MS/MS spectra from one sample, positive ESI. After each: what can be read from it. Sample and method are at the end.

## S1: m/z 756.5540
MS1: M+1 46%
# Major, >10%
184.073 [C5H15NO4P+]
# Minor, <10%
185.077	299.062
Annotation: Ion C42H79NO8P+, likely [M+H]+ of C42H78NO8P; structure open. Class: Glycerophospholipids. Retention 7.0 min. Energy setting: 23.

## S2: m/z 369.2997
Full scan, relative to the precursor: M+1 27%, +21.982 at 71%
# Major, >10%
57.070 [C4H9+]	127.112 [C8H15O+]	369.300 [precursor]
# Minor, <10%
67.054	71.086	79.054	81.070 [C6H9+]	83.086	95.085	99.080 [C6H11O+]	109.101 [C8H13+]	145.122	155.143 [C10H19O+]	225.185 [C14H25O2+]
Annotation: Ion formula C22H41O4+; adduct and structure open. Class: Fatty Acyls. Retention 7.0 min. Energy setting: 23.

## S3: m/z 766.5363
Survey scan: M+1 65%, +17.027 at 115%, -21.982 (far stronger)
# Major, >10%
146.982 [C2H5NaO4P+]	184.073	583.469	707.462 [C38H69NaO8P+ (loss of C3H9N)]	766.533 [precursor]
# Minor, <10%
86.096 [C5H12N+]	185.077	283.262	354.127	487.446	501.398	561.488 [C36H65O4+]	581.530	584.469	603.532	625.509	708.461	728.520
Annotation: Ion C41H78NNaO8P+, likely [M+Na]+ of C41H78NO8P; structure open. Class: Glycerophospholipids. Retention 6.9 min. Energy setting: 23.

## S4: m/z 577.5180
# Major, >10%
577.519 [precursor]
# Minor, <10%
67.054 [C5H7+]	69.070 [C5H9+]	71.085 [C5H11+]	81.070 [C6H9+]	83.085 [C6H11+]	85.101 [C6H13+]	95.085 [C7H11+]	97.101 [C7H13+]	109.101 [C8H13+]	123.117 [C9H15+]	135.116 [C10H15+]	137.132 [C10H17+]	237.221 [C16H29O+]	239.237 [C16H31O+]	265.253 [C18H33O+]	267.268 [C18H35O+]	355.071
Annotation: Ion C37H69O4+, likely [M+H-H2O]+ of C37H70O5; structure open. Class: Glycerolipids. Retention 6.8 min. Energy setting: 23.

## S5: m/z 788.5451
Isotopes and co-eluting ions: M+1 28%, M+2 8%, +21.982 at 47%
# Major, >10%
603.534 [C39H71O4+]
# Minor, <10%
184.073	265.252	339.290	352.285	604.538	647.502 [C36H72O7P+]	669.444	728.519	729.514	730.523
Annotation: Lipid: PS 36:2 (C42H78NO10P, [M+H]+). Only the total of carbons and double bonds is known. Retention 6.9 min. Energy setting: 23.

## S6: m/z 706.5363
# Major, >10%
184.073 [C5H15NO4P+]	185.077	186.078
# Minor, <10%
187.081	688.573	706.534 [precursor]
Annotation: [M+H]+ of PC 30:0, C38H76NO8P. Retention 6.8 min. Energy setting: 23.

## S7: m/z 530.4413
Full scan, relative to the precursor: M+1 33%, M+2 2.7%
# Major, >10%
266.175 [C15H24NO3+]	341.268 [C20H37O4+]	369.300 [C22H41O4+]
# Minor, <10%
79.090	149.963	195.860	227.144	243.195 [C14H27O3+]	316.118	397.331 [C24H45O4+]
Annotation: Ion formula C30H60NO6+; adduct and structure open. Retention 6.9 min. Energy setting: 23.

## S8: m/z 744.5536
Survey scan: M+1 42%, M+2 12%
# Major, >10%
184.073 [C5H15NO4P+]	185.077
# Minor, <10%
186.078	687.424
Annotation: Ion C41H79NO8P+, likely [M+H]+ of C41H78NO8P; structure open. Class: Glycerophospholipids. Retention 6.8 min. Energy setting: 23.

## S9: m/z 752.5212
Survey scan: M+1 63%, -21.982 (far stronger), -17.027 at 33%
# Major, >10%
146.982 [C2H5NaO4P+]	184.073	569.453	693.446 [C37H67NaO8P+ (loss of C3H9N)]	752.518 [precursor]
# Minor, <10%
86.096 [C5H12N+]	185.077	196.899	373.145	547.472 [C35H63O4+]	570.455	577.519 [C37H69O4+]	578.521	666.481	694.448	722.554	725.557	726.561
Annotation: Ion C40H76NNaO8P+, likely [M+Na]+ of C40H76NO8P; structure open. Class: Glycerophospholipids. Retention 6.8 min. Energy setting: 23.

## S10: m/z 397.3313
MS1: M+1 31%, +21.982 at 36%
# Major, >10%
127.112 [C8H15O+]	397.331 [precursor]
# Minor, <10%
57.070 [C4H9+]	67.054 [C5H7+]	71.085 [C5H11+]	81.070 [C6H9+]	85.101 [C6H13+]	95.085 [C7H11+]	99.081 [C6H11O+]	109.101 [C8H13+]	137.132 [C10H17+]	155.143 [C10H19O+]	173.154 [C10H21O2+]	225.185 [C14H25O2+]
Annotation: Ion formula C24H45O4+; adduct and structure open. Class: Fatty Acyls. Retention 6.8 min. Energy setting: 23.

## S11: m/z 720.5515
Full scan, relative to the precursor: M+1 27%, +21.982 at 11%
# Major, >10%
184.073 [C5H15NO4P+]	720.553 [precursor]
# Minor, <10%
185.077	186.078
Annotation: [M+H]+ of PC 31:0, C39H78NO8P. Retention 7.0 min. Energy setting: 23.

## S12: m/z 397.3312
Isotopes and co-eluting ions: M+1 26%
# Major, >10%
127.112 [C8H15O+]	155.143 [C10H19O+]	397.331 [precursor]
# Minor, <10%
57.070 [C4H9+]	67.054 [C5H7+]	71.085 [C5H11+]	81.070 [C6H9+]	83.085	85.101 [C6H13+]	95.085 [C7H11+]	99.080 [C6H11O+]	109.101 [C8H13+]	137.132 [C10H17+]	225.185 [C14H25O2+]	253.216 [C16H29O2+]
Annotation: Ion formula C24H45O4+; adduct and structure open. Class: Fatty Acyls. May be an in-source fragment. Retention 7.0 min. Energy setting: 23.

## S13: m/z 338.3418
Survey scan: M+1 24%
# Major, >10%
321.315 [C22H41O+ (loss of NH3)]	338.342 [precursor]
# Minor, <10%
50.909	83.085 [C6H11+]	95.086 [C7H11+]	97.101 [C7H13+]	109.101 [C8H13+]	111.116 [C8H15+]	111.917	125.132 [C9H17+]	128.107 [C7H14NO+]	135.117 [C10H15+]	149.132 [C11H17+]	198.185 [C12H24NO+]	235.893	240.231 [C15H30NO+ (loss of C7H14)]	303.305 [C22H39+ (loss of H2O + NH3)]
Annotation: Ion C22H44NO+, likely [M+H]+ of C22H43NO; structure open. Class: Fatty Acyls. Retention 6.7 min. Energy setting: 23.

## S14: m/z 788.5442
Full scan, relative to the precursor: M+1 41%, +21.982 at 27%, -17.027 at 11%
# Major, >10%
603.534 [C39H71O4+]
# Minor, <10%
184.073	339.289	352.284	604.537	647.503 [C36H72O7P+]
Annotation: Lipid: PS 36:2 (C42H78NO10P, [M+H]+). Sum composition; the individual chains are not resolved. Retention 7.0 min. Energy setting: 23.

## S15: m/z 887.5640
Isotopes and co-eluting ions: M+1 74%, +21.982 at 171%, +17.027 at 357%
# Major, >10%
341.305 [C21H41O3+]	627.534 [C41H71O4+]
# Minor, <10%
199.149	203.179	269.227 [C20H29+]	283.019	284.024	287.237	341.329	343.264	395.316	628.538	728.519	729.518	743.462	802.534	828.489	887.553
Annotation: Ion C47H84O13P+, likely [M+H]+ of C47H83O13P; structure open. Class: Glycerophospholipids. Retention 6.9 min. Energy setting: 23.

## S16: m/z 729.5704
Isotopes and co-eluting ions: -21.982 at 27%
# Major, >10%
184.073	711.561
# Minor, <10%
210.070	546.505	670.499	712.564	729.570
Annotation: Unknown. Retention 6.7 min. Energy setting: 23.

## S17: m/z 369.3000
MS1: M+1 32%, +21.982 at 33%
# Major, >10%
57.070 [C4H9+]	127.112 [C8H15O+]	369.300 [precursor]
# Minor, <10%
67.054	71.085 [C5H11+]	81.070 [C6H9+]	99.080 [C6H11O+]	109.101 [C8H13+]	145.122	155.143	225.185 [C14H25O2+]
Annotation: Ion formula C22H41O4+; adduct and structure open. Class: Fatty Acyls. Retention 6.8 min. Energy setting: 23.

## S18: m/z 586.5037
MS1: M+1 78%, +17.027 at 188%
# Major, >10%
89.060	122.097	128.036	133.086	202.089	228.280	247.274	287.137	346.119	369.300 [C22H41O4+]	397.331 [C24H45O4+]	421.184	425.363 [C26H49O4+]	442.249	569.425
# Minor, <10%
178.883
Annotation: Best ion formula, uncertain: C34H68NO6+. Retention 6.8 min. Energy setting: 23.

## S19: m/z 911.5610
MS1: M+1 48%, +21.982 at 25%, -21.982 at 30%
# Major, >10%
283.019 [C6H13NaO9P+]	629.549	651.531	911.560 [precursor]
# Minor, <10%
265.010	284.022	285.023	309.015	650.520	669.544	728.521	729.524
Annotation: [M+Na]+ of PI 38:3, C47H85O13P. Retention 6.9 min. Energy setting: 23.

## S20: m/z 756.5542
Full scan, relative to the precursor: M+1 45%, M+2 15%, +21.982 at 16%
# Major, >10%
184.073 [C5H15NO4P+]	756.554 [precursor]
# Minor, <10%
185.077	666.484	725.556
Annotation: [M+H]+ of PC 34:3, C42H78NO8P. Retention 6.7 min. Energy setting: 23.

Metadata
Species: Homo sapiens
Mass spectrometer: Thermo Orbitrap Exploris 240
Study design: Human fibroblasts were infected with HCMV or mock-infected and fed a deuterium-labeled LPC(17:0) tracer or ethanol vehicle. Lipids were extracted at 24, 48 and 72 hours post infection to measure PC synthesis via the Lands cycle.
Sample: treatment: HCMV infection (TB40/E-GFP); time: 24 hours post infection; strain: HFF-hTERT fibroblasts; material: cultured fibroblast cells
Project: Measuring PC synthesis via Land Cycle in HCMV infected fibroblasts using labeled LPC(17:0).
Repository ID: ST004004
